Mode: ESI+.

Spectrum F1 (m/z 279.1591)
{"peaks": {"149.0237": [100, "C8H5O3+"], "279.1573": [6, "C16H23O4+ precursor"], "137.0966": [4, "C9H13O+"], "230.8755": 3, "182.1855": 3, "261.0970": 3, "202.9367": 3}}
Annotation: C16H23O4+; most likely C16H22O4 as [M+H]+. No structure assigned. (p = 0.97). tR 1446 s.
Structure candidates for C16H22O4 [M+H]+, most likely first: Dibutyl phthalate, CCCCOC(=O)c1ccccc1C(=O)OCCCC 30% | Diisobutyl phthalate, CC(C)COC(=O)c1ccccc1C(=O)OCC(C)C 6% | Octyl hydrogen phthalate, CCCCCCCCOC(=O)c1ccccc1C(=O)O 5% | other 59%

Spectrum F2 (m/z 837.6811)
{"peaks": {"654.6179": 100, "778.6102": [44, "C44H86NNaO6P+"], "655.6211": 32, "779.6149": 15, "146.9823": [14, "C2H5NaO4P+"], "837.6850": [3, "C47H95N2NaO6P+ precursor"], "614.6249": 3, "632.6368": 2}}
Annotation: C47H95N2NaO6P+; most likely C47H95N2O6P as [M+Na]+. No structure assigned. Class: Sphingolipids. (p = 0.99). tR 1462 s.

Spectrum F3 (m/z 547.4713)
{"peaks": {"547.4727": [100, "C35H63O4+ precursor"], "237.2218": [42, "C16H29O+"], "121.1012": [40, "C9H13+"], "135.1171": [38, "C10H15+"], "95.0854": [32, "C7H11+"], "219.2111": [20, "C16H27+"], "109.1012": [20, "C8H13+"], "97.1010": [20, "C7H13+"], "149.1326": [17, "C11H17+"], "123.1170": [17, "C9H15+"], "137.1327": [14, "C10H17+"], "111.1169": [13, "C8H15+"], "93.0697": [10, "C7H9+"], "107.0855": [10, "C8H11+"], "163.1483": [6, "C12H19+"], "153.1277": [6, "C10H17O+"], "111.0804": [4, "C7H11O+"], "151.1484": [4, "C11H19+"], "177.1640": [3, "C13H21+"], "139.1118": [3, "C9H15O+"], "167.1435": [2, "C11H19O+"], "311.2580": [2, "C19H35O3+"], "125.0960": [2, "C8H13O+"], "127.1122": [2, "C8H15O+"], "99.0805": [2, "C6H11O+"], "113.0961": [2, "C7H13O+"], "125.1326": [2, "C9H17+"], "97.0647": 2}}
Annotation: C35H63O4+; most likely C35H64O5 as [M+H-H2O]+. No structure assigned. Class: Glycerolipids. (p = 0.92). tR 1472 s.

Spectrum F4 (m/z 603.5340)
{"peaks": {"603.5353": [100, "C39H71O4+ precursor"], "95.0854": [98, "C7H11+"], "121.1013": [69, "C9H13+"], "135.1171": [68, "C10H15+"], "109.1013": [65, "C8H13+"], "265.2530": [59, "C18H33O+"], "97.1011": [56, "C7H13+"], "149.1327": [37, "C11H17+"], "247.2426": [28, "C18H31+"], "123.1170": [25, "C9H15+"], "111.1169": [25, "C8H15+"], "107.0856": [22, "C8H11+"], "93.0698": [21, "C7H9+"], "163.1484": [16, "C12H19+"], "151.1484": [12, "C11H19+"], "137.1327": [11, "C10H17+"], "165.1641": [11, "C12H21+"], "153.1276": [9, "C10H17O+"], "177.1641": [7, "C13H21+"], "111.0805": [6, "C7H11O+"], "139.1121": [6, "C9H15O+"], "113.0961": [6, "C7H13O+"], "97.0647": [5, "C6H9O+"], "266.2563": 5, "191.1798": [5, "C14H23+"], "125.1329": [4, "C9H17+"], "167.1434": [4, "C11H19O+"], "99.0803": 4}}
Annotation: C39H71O4+; most likely C39H72O5 as [M+H-H2O]+. No structure assigned. Class: Glycerolipids. (p = 0.96). tR 1523 s.

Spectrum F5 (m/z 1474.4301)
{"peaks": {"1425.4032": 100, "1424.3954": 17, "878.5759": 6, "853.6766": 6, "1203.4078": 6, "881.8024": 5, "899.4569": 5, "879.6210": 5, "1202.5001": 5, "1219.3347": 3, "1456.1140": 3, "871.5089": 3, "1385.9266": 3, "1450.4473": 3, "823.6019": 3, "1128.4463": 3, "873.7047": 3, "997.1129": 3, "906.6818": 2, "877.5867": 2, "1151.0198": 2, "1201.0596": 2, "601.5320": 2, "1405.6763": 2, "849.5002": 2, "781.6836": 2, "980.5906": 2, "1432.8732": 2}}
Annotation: Unassigned. tR 1555 s.

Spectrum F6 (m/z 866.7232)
{"peaks": {"521.4579": [100, "C33H61O4+"], "95.0855": [24, "C7H11+"], "595.4738": [23, "C39H63O4+"], "121.1014": [21, "C9H13+"], "109.1014": [19, "C8H13+"], "135.1172": [18, "C10H15+"], "621.4889": [17, "C41H65O4+"], "131.0859": [14, "C10H11+"], "91.0542": [12, "C7H7+"], "237.2222": [12, "C16H29O+"], "93.0699": [11, "C7H9+"], "119.0858": [11, "C9H11+"], "311.2592": [11, "C19H35O3+"], "107.0857": [10, "C8H11+"], "133.1015": [10, "C10H13+"], "123.1172": [9, "C9H15+"], "145.1016": [9, "C11H13+"], "623.5057": [9, "C41H67O4+"], "105.0700": [9, "C8H9+"], "97.1012": [9, "C7H13+"], "117.0701": [8, "C9H9+"], "211.2064": [8, "C14H27O+"], "159.1173": [8, "C12H15+"], "285.2430": [8, "C17H33O3+"], "149.1329": [7, "C11H17+"], "171.1175": [7, "C13H15+"], "519.4411": [7, "C33H59O4+"], "137.1328": [6, "C10H17+"]}}
Annotation: [M+NH4]+ of TG 52:7, C55H92O6 (rule-based lipid annotation). Only the total of carbons and double bonds is known. tR 1584 s.

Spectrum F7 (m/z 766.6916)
{"peaks": {"521.4574": [100, "C33H61O4+"], "495.4418": [60, "C31H59O4+"], "493.4261": [44, "C31H57O4+"], "549.4883": [39, "C35H65O4+"], "467.4101": [16, "C29H55O4+"], "95.0854": [16, "C7H11+"], "523.4730": [15, "C33H63O4+"], "109.1013": [13, "C8H13+"], "211.2061": [13, "C14H27O+"], "237.2218": [9, "C16H29O+"], "123.1170": [8, "C9H15+"], "97.1011": [7, "C7H13+"], "135.1171": [6, "C10H15+"], "121.1013": [6, "C9H13+"], "183.1747": [5, "C12H23O+"], "137.1327": [5, "C10H17+"], "111.1169": [5, "C8H15+"], "239.2370": [4, "C16H31O+"], "219.2112": 3, "285.2431": 3, "265.2531": 3, "577.5199": 3, "522.4584": 2, "209.1904": 2, "149.1326": 2, "193.1954": 2, "151.1485": 1, "550.4919": 1}}
Annotation: [M+NH4]+ of TG 44:1, C47H88O6 (rule-based lipid annotation). tR 1601 s.

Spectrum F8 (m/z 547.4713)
{"peaks": {"547.4730": [100, "C35H63O4+ precursor"], "121.1013": [72, "C9H13+"], "135.1172": [64, "C10H15+"], "95.0854": [60, "C7H11+"], "109.1013": [38, "C8H13+"], "97.1011": [32, "C7H13+"], "123.1171": [27, "C9H15+"], "149.1328": [26, "C11H17+"], "237.2219": [25, "C16H29O+"], "219.2114": [24, "C16H27+"], "311.2589": [23, "C19H35O3+"], "137.1329": [21, "C10H17+"], "93.0698": [20, "C7H9+"], "107.0856": [19, "C8H11+"], "111.0805": [18, "C7H11O+"], "111.1169": [16, "C8H15+"], "163.1484": [10, "C12H19+"], "139.1121": [7, "C9H15O+"], "97.0647": [6, "C6H9O+"], "125.0964": [5, "C8H13O+"], "191.1799": [5, "C14H23+"], "177.1643": [5, "C13H21+"], "151.1483": [4, "C11H19+"], "153.1277": [4, "C10H17O+"], "265.2538": [4, "C18H33O+"], "99.0805": [4, "C6H11O+"], "209.1899": [3, "C14H25O+"], "91.0541": [3, "C7H7+"]}}
Annotation: Ion formula C35H63O4+; adduct and structure open. Class: Glycerolipids. (p = 0.97). tR 1613 s.

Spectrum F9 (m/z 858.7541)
{"peaks": {"587.5043": [100, "C38H67O4+"], "561.4892": [99, "C36H65O4+"], "573.4888": [68, "C37H65O4+"], "95.0855": [38, "C7H11+"], "559.4733": [36, "C36H63O4+"], "121.1014": [31, "C9H13+"], "135.1172": [28, "C10H15+"], "109.1013": [27, "C8H13+"], "547.4736": [24, "C35H63O4+"], "237.2219": [19, "C16H29O+"], "575.5045": [17, "C37H67O4+"], "149.1328": [17, "C11H17+"], "123.1171": [16, "C9H15+"], "97.1011": [16, "C7H13+"], "601.5219": [15, "C39H69O4+"], "311.2588": [15, "C19H35O3+"], "137.1329": [12, "C10H17+"], "251.2375": [11, "C17H31O+"], "263.2377": [10, "C18H31O+"], "219.2112": [10, "C16H27+"], "93.0699": [9, "C7H9+"], "107.0856": [9, "C8H11+"], "615.5356": [8, "C40H71O4+"], "163.1482": [8, "C12H19+"], "325.2748": [8, "C20H37O3+"], "589.5209": [8, "C38H69O4+"], "111.1169": [8, "C8H15+"], "337.2744": [8, "C21H37O3+"]}}
Annotation: triacylglycerol; TG 51:4; C54H96O6; [M+NH4]+. Only the total of carbons and double bonds is known. tR 1626 s.

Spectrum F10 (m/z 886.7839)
{"peaks": {"587.5043": [100, "C38H67O4+"], "589.5207": [86, "C38H69O4+"], "601.5200": [62, "C39H69O4+"], "615.5360": [45, "C40H71O4+"], "95.0854": [43, "C7H11+"], "575.5045": [33, "C37H67O4+"], "121.1013": [29, "C9H13+"], "135.1171": [27, "C10H15+"], "109.1012": [24, "C8H13+"], "97.1011": [20, "C7H13+"], "265.2536": [18, "C18H33O+"], "123.1170": [18, "C9H15+"], "149.1326": [14, "C11H17+"], "339.2908": [13, "C21H39O3+"], "561.4890": [13, "C36H65O4+"], "137.1329": [12, "C10H17+"], "251.2372": [11, "C17H31O+"], "107.0856": [10, "C8H11+"], "151.1487": [9, "C11H19+"], "111.1167": [9, "C8H15+"], "163.1483": [9, "C12H19+"], "93.0702": [9, "C7H9+"], "245.2262": [8, "C18H29+"], "237.2214": [8, "C16H29O+"], "573.4897": [8, "C37H65O4+"], "263.2375": [6, "C18H31O+"], "603.5405": 6, "325.2750": [6, "C20H37O3+"]}}
Annotation: triacylglycerol; TG 53:4; C56H100O6; [M+NH4]+. tR 1655 s.

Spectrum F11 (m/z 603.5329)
{"peaks": {"603.5348": [100, "C39H71O4+ precursor"], "95.0854": [65, "C7H11+"], "109.1012": [46, "C8H13+"], "121.1013": [45, "C9H13+"], "135.1171": [44, "C10H15+"], "265.2530": [34, "C18H33O+"], "97.1011": [34, "C7H13+"], "149.1327": [23, "C11H17+"], "123.1170": [20, "C9H15+"], "247.2425": [19, "C18H31+"], "93.0698": [15, "C7H9+"], "107.0856": [15, "C8H11+"], "111.1169": [15, "C8H15+"], "137.1327": [10, "C10H17+"], "163.1484": [10, "C12H19+"], "151.1483": [9, "C11H19+"], "139.1119": [7, "C9H15O+"], "165.1639": [7, "C12H21+"], "111.0806": [6, "C7H11O+"], "153.1276": [5, "C10H17O+"], "339.2896": [5, "C21H39O3+"], "177.1642": [4, "C13H21+"], "125.0962": [4, "C8H13O+"], "125.1328": [4, "C9H17+"], "113.0961": [4, "C7H13O+"], "97.0647": [3, "C6H9O+"], "191.1801": [3, "C14H23+"], "96.0889": 3}}
Annotation: Ion formula C39H71O4+; adduct and structure open. (p = 1.00). tR 1677 s.

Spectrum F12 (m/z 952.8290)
{"peaks": {"654.5547": 100, "95.0854": [79, "C7H11+"], "653.5507": [77, "C43H73O4+"], "121.1012": [59, "C9H13+"], "109.1012": [55, "C8H13+"], "135.1171": [53, "C10H15+"], "604.5386": 52, "603.5356": [47, "C39H71O4+"], "265.2528": [37, "C18H33O+"], "339.2899": [35, "C21H39O3+"], "602.5245": 35, "149.1326": [31, "C11H17+"], "601.5194": [30, "C39H69O4+"], "93.0697": [28, "C7H9+"], "107.0855": [28, "C8H11+"], "315.2685": [27, "C22H35O+"], "656.5704": 27, "133.1013": [25, "C10H13+"], "97.1011": [24, "C7H13+"], "105.0699": [23, "C8H9+"], "936.8107": 23, "628.5375": 22, "655.5678": [22, "C43H75O4+"], "119.0856": [22, "C9H11+"], "123.1169": [22, "C9H15+"], "627.5341": [21, "C41H71O4+"], "629.5519": [17, "C41H73O4+"], "91.0541": [17, "C7H7+"]}}
Annotation: Level 3: TG 58:6 | C61H106O6 | [M+NH4]+. tR 1678 s.

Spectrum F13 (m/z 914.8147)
{"peaks": {"615.5361": [100, "C40H71O4+"], "589.5208": [32, "C38H69O4+"], "603.5356": [31, "C39H71O4+"], "95.0854": [30, "C7H11+"], "617.5517": [30, "C40H73O4+"], "601.5200": [24, "C39H69O4+"], "629.5521": [22, "C41H73O4+"], "109.1013": [21, "C8H13+"], "121.1014": [20, "C9H13+"], "265.2529": [19, "C18H33O+"], "135.1171": [18, "C10H15+"], "643.5661": [13, "C42H75O4+"], "123.1170": [12, "C9H15+"], "97.1011": [11, "C7H13+"], "339.2897": [10, "C21H39O3+"], "149.1327": [10, "C11H17+"], "575.5059": [8, "C37H67O4+"], "627.5355": [8, "C41H71O4+"], "107.0856": [8, "C8H11+"], "247.2420": [7, "C18H31+"], "591.5361": [7, "C38H71O4+"], "137.1329": [6, "C10H17+"], "111.1169": [6, "C8H15+"], "163.1484": [6, "C12H19+"], "93.0695": [6, "C7H9+"], "251.2368": [5, "C17H31O+"], "151.1481": [4, "C11H19+"], "277.2524": 4}}
Annotation: [M+NH4]+ of TG 55:4, C58H104O6 (rule-based lipid annotation). tR 1683 s.

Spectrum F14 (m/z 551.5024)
{"peaks": {"551.5045": [100, "C35H67O4+ precursor"], "95.0854": [58, "C7H11+"], "109.1013": [42, "C8H13+"], "239.2374": [29, "C16H31O+"], "123.1171": [24, "C9H15+"], "97.1011": [18, "C7H13+"], "137.1328": [12, "C10H17+"], "111.1169": [7, "C8H15+"], "221.2271": [6, "C16H29+"], "151.1483": [5, "C11H19+"], "125.1326": [4, "C9H17+"], "165.1641": [3, "C12H21+"], "179.1799": 2, "211.2065": 2, "121.1014": 1, "99.0802": 1, "135.1174": 1, "313.2754": 1, "93.0697": 1, "257.2494": 1, "99.1168": 1, "96.0890": 1, "139.1488": 1}}
Annotation: Ion formula C35H67O4+; adduct and structure open. Class: Glycerolipids. (p = 1.00). tR 1697 s.

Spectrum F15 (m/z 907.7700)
{"peaks": {"907.7748": [100, "C57H104NaO6+ precursor"], "625.5178": 20, "603.5360": [17, "C39H71O4+"], "626.5219": 6, "604.5399": 5, "599.5024": 5, "651.5335": [5, "C41H72NaO4+"], "577.5206": [4, "C37H69O4+"], "629.5519": [3, "C41H73O4+"], "623.5029": [3, "C39H68NaO4+"], "265.2531": [3, "C18H33O+"], "627.5341": 2, "605.5515": [2, "C39H73O4+"], "601.5205": [2, "C39H69O4+"], "95.0855": [2, "C7H11+"], "600.5076": 1, "652.5372": 1, "578.5233": 1, "109.1013": [1, "C8H13+"], "630.5556": 1, "653.5485": 1, "121.1013": [1, "C9H13+"], "597.4867": 1, "135.1172": [1, "C10H15+"], "624.5079": 1, "631.5664": 1, "97.1011": [1, "C7H13+"], "575.5056": [1, "C37H67O4+"]}}
Annotation: C57H104NaO6+; most likely C57H104O6 as [M+Na]+. No structure assigned. (p = 0.96). tR 1703 s.

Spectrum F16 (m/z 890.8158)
{"peaks": {"591.5356": [100, "C38H71O4+"], "577.5195": [34, "C37H69O4+"], "617.5511": [33, "C40H73O4+"], "603.5352": [31, "C39H71O4+"], "265.2528": [17, "C18H33O+"], "95.0853": [17, "C7H11+"], "589.5206": [15, "C38H69O4+"], "605.5516": [15, "C39H73O4+"], "109.1012": [12, "C8H13+"], "135.1170": [10, "C10H15+"], "97.1010": [10, "C7H13+"], "121.1013": [9, "C9H13+"], "123.1169": [7, "C9H15+"], "111.1168": [5, "C8H15+"], "619.5667": [5, "C40H75O4+"], "279.2683": [5, "C19H35O+"], "149.1325": [5, "C11H17+"], "247.2422": [5, "C18H31+"], "563.5049": [5, "C36H67O4+"], "137.1327": [4, "C10H17+"], "339.2892": [4, "C21H39O3+"], "239.2373": 4, "565.5191": 3, "575.5037": 3, "151.1485": 3, "253.2525": 2, "163.1483": 2, "251.2368": 2}}
Annotation: Level 3: TG 53:2 | C56H104O6 | [M+NH4]+. tR 1713 s.

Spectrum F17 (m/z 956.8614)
{"peaks": {"658.5869": 100, "657.5826": [68, "C43H77O4+"], "604.5396": 38, "95.0854": [34, "C7H11+"], "603.5356": [32, "C39H71O4+"], "109.1013": [25, "C8H13+"], "265.2530": [24, "C18H33O+"], "632.5707": 24, "630.5555": 24, "121.1013": [21, "C9H13+"], "135.1172": [21, "C10H15+"], "631.5674": [19, "C41H75O4+"], "686.6174": 18, "629.5516": [18, "C41H73O4+"], "97.1011": [14, "C7H13+"], "123.1171": [12, "C9H15+"], "149.1328": [11, "C11H17+"], "575.5052": [11, "C37H67O4+"], "685.6139": [11, "C45H81O4+"], "576.5082": 11, "247.2425": [8, "C18H31+"], "107.0856": [8, "C8H11+"], "93.0698": [8, "C7H9+"], "339.2902": [8, "C21H39O3+"], "266.2565": 8, "111.1170": [7, "C8H15+"], "137.1329": [6, "C10H17+"], "293.2845": [6, "C20H37O+"]}}
Annotation: [M+NH4]+ of TG 58:4, C61H110O6 (rule-based lipid annotation). tR 1726 s.

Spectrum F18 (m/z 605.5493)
{"peaks": {"605.5517": [100, "C39H73O4+ precursor"], "95.0855": [63, "C7H11+"], "109.1014": [48, "C8H13+"], "97.1012": [35, "C7H13+"], "135.1172": [24, "C10H15+"], "123.1171": [24, "C9H15+"], "121.1014": [23, "C9H13+"], "265.2533": [21, "C18H33O+"], "111.1170": [17, "C8H15+"], "149.1329": [13, "C11H17+"], "137.1329": [11, "C10H17+"], "247.2427": [10, "C18H31+"], "107.0857": [8, "C8H11+"], "267.2692": [8, "C18H35O+"], "93.0699": [7, "C7H9+"], "151.1485": [7, "C11H19+"], "165.1643": [5, "C12H21+"], "163.1486": [5, "C12H19+"], "293.2848": [5, "C20H37O+"], "96.0889": 4, "266.2568": 4, "125.1327": [4, "C9H17+"], "239.2377": [3, "C16H31O+"], "136.1205": 3, "110.1046": 3, "139.1122": [3, "C9H15O+"], "111.0807": 2, "249.2588": 2}}
Annotation: Ion formula C39H73O4+; adduct and structure open. Class: Glycerolipids. (p = 0.96). tR 1728 s.

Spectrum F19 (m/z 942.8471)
{"peaks": {"605.5518": [100, "C39H73O4+"], "643.5674": [92, "C42H75O4+"], "641.5522": [72, "C42H73O4+"], "591.5364": [54, "C38H71O4+"], "95.0854": [53, "C7H11+"], "109.1013": [44, "C8H13+"], "121.1013": [42, "C9H13+"], "135.1171": [41, "C10H15+"], "669.5836": [28, "C44H77O4+"], "265.2530": [25, "C18H33O+"], "97.1011": [24, "C7H13+"], "93.0698": [24, "C7H9+"], "107.0856": [22, "C8H11+"], "123.1170": [22, "C9H15+"], "655.5675": [21, "C43H75O4+"], "339.2899": [19, "C21H39O3+"], "629.5522": [18, "C41H73O4+"], "619.5678": [16, "C40H75O4+"], "303.2686": [16, "C21H35O+"], "149.1327": [16, "C11H17+"], "285.2582": [16, "C21H33+"], "341.3060": [15, "C21H41O3+"], "205.1957": [13, "C15H25+"], "111.1169": [12, "C8H15+"], "137.1328": [12, "C10H17+"], "191.1798": [12, "C14H23+"], "91.0541": [11, "C7H7+"], "615.5368": [11, "C40H71O4+"]}}
Annotation: Level 3: TG 57:4 | C60H108O6 | [M+NH4]+. tR 1728 s.

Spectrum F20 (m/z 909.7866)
{"peaks": {"909.7897": [100, "C57H106NaO6+ precursor"], "627.5335": 17, "605.5521": [17, "C39H73O4+"], "625.5181": [10, "C39H70NaO4+"], "603.5362": [9, "C39H71O4+"], "628.5380": 6, "606.5555": 5, "626.5222": 3, "653.5491": [3, "C41H74NaO4+"], "599.5030": 3, "631.5673": [3, "C41H75O4+"], "604.5396": 3, "577.5204": [3, "C37H69O4+"], "265.2532": [2, "C18H33O+"], "95.0855": [2, "C7H11+"], "654.5536": 1, "109.1013": [1, "C8H13+"], "97.1012": [1, "C7H13+"], "632.5705": 1, "135.1173": [1, "C10H15+"], "578.5227": 1, "600.5092": 1, "121.1014": [1, "C9H13+"], "247.2430": [1, "C18H31+"], "579.5344": 1, "111.1170": 1, "123.1171": 1, "655.5648": 1}}
Annotation: C57H106NaO6+; most likely C57H106O6 as [M+Na]+. No structure assigned. Class: Glycerolipids. (p = 0.96). tR 1735 s.

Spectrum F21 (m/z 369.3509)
{"peaks": {"369.3525": [100, "C27H45+ precursor"], "161.1328": [13, "C12H17+"], "147.1173": [13, "C11H15+"], "135.1172": [10, "C10H15+"], "175.1485": [7, "C13H19+"], "243.2111": [6, "C18H27+"], "109.1013": [6, "C8H13+"], "149.1328": [6, "C11H17+"], "215.1799": [5, "C16H23+"], "259.2427": [5, "C19H31+"], "257.2271": [5, "C19H29+"], "95.0855": [5, "C7H11+"], "189.1642": [5, "C14H21+"], "203.1799": [4, "C15H23+"], "287.2740": [4, "C21H35+"], "233.2269": [4, "C17H29+"], "163.1485": [3, "C12H19+"], "123.1171": [3, "C9H15+"], "273.2582": [3, "C20H33+"], "229.1954": [3, "C17H25+"], "121.1013": [3, "C9H13+"], "201.1645": [3, "C15H21+"], "217.1953": [2, "C16H25+"], "219.2115": [2, "C16H27+"], "205.1955": [2, "C15H25+"], "247.2425": [2, "C18H31+"], "133.1015": [2, "C10H13+"], "97.1011": [2, "C7H13+"]}}
Annotation: Ion formula C27H45+; adduct and structure open. Class: Steroids and steroid derivatives. (p = 1.00). tR 1736 s.

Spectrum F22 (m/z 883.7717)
{"peaks": {"883.7739": [100, "C55H104NaO6+ precursor"], "599.5024": [11, "C37H68NaO4+"], "577.5204": [11, "C37H69O4+"], "627.5336": [10, "C39H72NaO4+"], "605.5518": [9, "C39H73O4+"], "579.5358": [9, "C37H71O4+"], "601.5183": 8, "578.5244": 2, "600.5066": 2, "606.5557": 2, "628.5379": 2, "580.5407": 2, "602.5221": 2, "95.0855": [1, "C7H11+"], "265.2532": [1, "C18H33O+"], "109.1014": [1, "C8H13+"], "239.2375": [1, "C16H31O+"], "573.4863": 1, "551.5053": [1, "C35H67O4+"], "607.5686": [1, "C39H75O4+"], "97.1012": [1, "C7H13+"], "629.5488": 1, "267.2693": [1, "C18H35O+"], "123.1171": [1, "C9H15+"]}}
Annotation: C55H104NaO6+; most likely C55H104O6 as [M+Na]+. No structure assigned. (p = 0.99). tR 1739 s.

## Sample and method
Species: Homo sapiens
Instrument: LTQ Orbitrap Velos
Material: hepatocarcinoma cell line cells
Method: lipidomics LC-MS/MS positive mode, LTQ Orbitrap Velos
Extract: chloroform/methanol lipid phase (MPLEx)
Treatment: Ebola virus infection
Time: 72 h
Dataset: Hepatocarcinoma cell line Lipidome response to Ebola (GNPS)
Keywords: omics, lipidomics, Ebola
Repository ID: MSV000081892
